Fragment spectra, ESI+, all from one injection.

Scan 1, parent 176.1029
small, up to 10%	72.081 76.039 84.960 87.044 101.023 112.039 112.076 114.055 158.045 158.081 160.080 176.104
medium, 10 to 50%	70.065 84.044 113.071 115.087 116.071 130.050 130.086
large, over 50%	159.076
Level 3: C6H13N3O3 | [M+H]+ | Citrulline or isomer | NC(=O)NCCCC(N)C(=O)O. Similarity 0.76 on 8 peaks. It comes off at 22 s.
Peak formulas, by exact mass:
  70.065 = C4H8N+
  113.071 = C5H9N2O+ (loss of CH5NO2)
  114.055 = C5H8NO2+ (loss of CH6N2O)
  115.087 = C5H11N2O+ (loss of CH3NO2)
  116.071 = C5H10NO2+ (loss of CH4N2O)
  159.076 = C6H11N2O3+ (loss of NH3)
  176.104 = C6H14N3O3+ (precursor)

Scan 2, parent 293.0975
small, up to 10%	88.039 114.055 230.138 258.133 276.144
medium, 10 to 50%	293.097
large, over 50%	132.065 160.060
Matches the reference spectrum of EDTA. Formula C10H16N2O8, ion [M+H]+, structure O=C(O)CN(CCN(CC(=O)O)CC(=O)O)CC(=O)O. It comes off at 23 s.
Peak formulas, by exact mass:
  88.039 = C3H6NO2+
  114.055 = C5H8NO2+
  132.065 = C5H10NO3+
  160.060 = C6H10NO4+
  293.097 = C10H17N2O8+ (precursor)

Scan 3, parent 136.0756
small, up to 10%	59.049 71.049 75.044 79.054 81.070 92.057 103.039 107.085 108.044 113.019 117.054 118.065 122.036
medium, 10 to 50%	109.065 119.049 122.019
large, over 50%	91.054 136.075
The ion is C8H10NO+. It comes off at 25 s.
Peak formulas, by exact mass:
  59.049 = C3H7O+ (loss of C5H3N)
  71.049 = C4H7O+ (loss of C4H3N)
  79.054 = C6H7+ (loss of C2H3NO)
  81.070 = C6H9+ (loss of C2HNO)
  91.054 = C7H7+ (loss of CH3NO)
  108.044 = C6H6NO+ (loss of C2H4)
  109.065 = C7H9O+ (loss of HCN)
  118.065 = C8H8N+ (loss of H2O)
  119.049 = C8H7O+ (loss of NH3)
  136.075 = C8H10NO+ (precursor)

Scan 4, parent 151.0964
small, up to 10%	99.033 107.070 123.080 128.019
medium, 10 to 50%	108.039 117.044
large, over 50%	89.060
C6H15O4+; most likely C6H14O4 as [M+H]+. No structure assigned. Likely class: Organooxygen compounds. It comes off at 27 s.
Peak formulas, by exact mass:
  89.060 = C4H9O2+ (loss of C2H6O2)
  107.070 = C4H11O3+ (loss of C2H4O)
Candidates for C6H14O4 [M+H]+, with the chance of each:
  38% Triethylene glycol, OCCOCCOCCO
  62% something else

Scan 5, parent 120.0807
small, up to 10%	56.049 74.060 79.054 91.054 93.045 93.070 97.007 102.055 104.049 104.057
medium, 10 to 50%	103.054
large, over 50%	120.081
The ion is C8H10N+. It comes off at 28 s.
Peak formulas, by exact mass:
  56.049 = C3H6N+ (loss of C5H4)
  79.054 = C6H7+ (loss of C2H3N)
  91.054 = C7H7+ (loss of CH3N)
  93.070 = C7H9+ (loss of HCN)
  103.054 = C8H7+ (loss of NH3)
  104.049 = C7H6N+ (loss of CH4)
  120.081 = C8H10N+ (precursor)

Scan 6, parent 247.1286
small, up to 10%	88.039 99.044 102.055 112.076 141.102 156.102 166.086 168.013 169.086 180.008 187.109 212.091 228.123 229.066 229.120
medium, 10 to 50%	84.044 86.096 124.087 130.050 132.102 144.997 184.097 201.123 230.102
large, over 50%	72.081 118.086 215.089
C10H19N2O5+; most likely C10H18N2O5 as [M+H]+. No structure assigned. Likely class: Carboxylic acids and derivatives. It comes off at 32 s.
Peak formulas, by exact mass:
  72.081 = C4H10N+
  84.044 = C4H6NO+
  86.096 = C5H12N+
  88.039 = C3H6NO2+
  99.044 = C5H7O2+
  102.055 = C4H8NO2+
  112.076 = C6H10NO+
  118.086 = C5H12NO2+
  130.050 = C5H8NO3+
  132.102 = C6H14NO2+
  141.102 = C7H13N2O+
  156.102 = C8H14NO2+ (loss of C2H5NO3)
  166.086 = C9H12NO2+ (loss of CH7NO3)
  169.086 = C9H13O3+ (loss of CH6N2O2)
  184.097 = C9H14NO3+ (loss of CH5NO2)
  201.123 = C9H17N2O3+ (loss of CH2O2)
  212.091 = C10H14NO4+ (loss of H2O + NH3)
  230.102 = C10H16NO5+ (loss of NH3)
Candidates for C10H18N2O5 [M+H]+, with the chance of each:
  20% gamma-glutamylvaline, CC(C)C(NC(=O)CCC(N)C(=O)O)C(=O)O
  8% 2-amino-5-[[(1S)-1-carboxybutyl]amino]-5-oxopentanoic acid, CCCC(NC(=O)CCC(N)C(=O)O)C(=O)O
  72% something else

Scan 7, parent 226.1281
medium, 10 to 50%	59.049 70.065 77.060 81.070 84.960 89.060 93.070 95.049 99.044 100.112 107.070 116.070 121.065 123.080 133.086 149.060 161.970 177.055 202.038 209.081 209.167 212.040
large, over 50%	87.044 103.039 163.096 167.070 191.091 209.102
The ion is C8H20NO6+. It comes off at 33 s.
Peak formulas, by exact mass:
  59.049 = C3H7O+
  77.060 = C3H9O2+
  81.070 = C6H9+
  87.044 = C4H7O2+
  89.060 = C4H9O2+
  93.070 = C7H9+
  95.049 = C6H7O+
  99.044 = C5H7O2+
  103.039 = C4H7O3+
  107.070 = C4H11O3+
  133.086 = C6H13O3+ (loss of C2H7NO3)
  163.096 = C7H15O4+ (loss of CH5NO2)
  191.091 = C8H15O5+ (loss of H2O + NH3)
  209.102 = C8H17O6+ (loss of NH3)

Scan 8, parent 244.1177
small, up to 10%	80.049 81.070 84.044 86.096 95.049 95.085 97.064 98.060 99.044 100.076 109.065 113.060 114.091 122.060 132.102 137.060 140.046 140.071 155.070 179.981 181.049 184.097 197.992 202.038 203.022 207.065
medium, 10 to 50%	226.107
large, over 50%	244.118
The ion is C11H18NO5+. It comes off at 36 s.
Peak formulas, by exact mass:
  80.049 = C5H6N+
  81.070 = C6H9+
  84.044 = C4H6NO+
  86.096 = C5H12N+
  95.049 = C6H7O+
  95.085 = C7H11+
  97.064 = C6H9O+
  98.060 = C5H8NO+
  99.044 = C5H7O2+
  100.076 = C5H10NO+
  109.065 = C7H9O+
  113.060 = C6H9O2+
  114.091 = C6H12NO+
  122.060 = C7H8NO+
  132.102 = C6H14NO2+
  137.060 = C8H9O2+
  140.046 = C7H8O3+•
  140.071 = C7H10NO2+
  155.070 = C8H11O3+ (loss of C3H7NO2)
  181.049 = C9H9O4+ (loss of C2H9NO)
  184.097 = C9H14NO3+ (loss of C2H4O2)
  226.107 = C11H16NO4+ (loss of H2O)
  244.118 = C11H18NO5+ (precursor)

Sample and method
Source given for the study: built environment
Mass spectrometer: Q Exactive
Study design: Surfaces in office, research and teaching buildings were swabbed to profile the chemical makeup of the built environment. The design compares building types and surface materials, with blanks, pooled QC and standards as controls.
Sample: method: C18 positive ESI Q Exactive Plus; surface location: elevatorFloor; setting: research building; material: linoleum surface swab; extract: 50% ethanol
Project: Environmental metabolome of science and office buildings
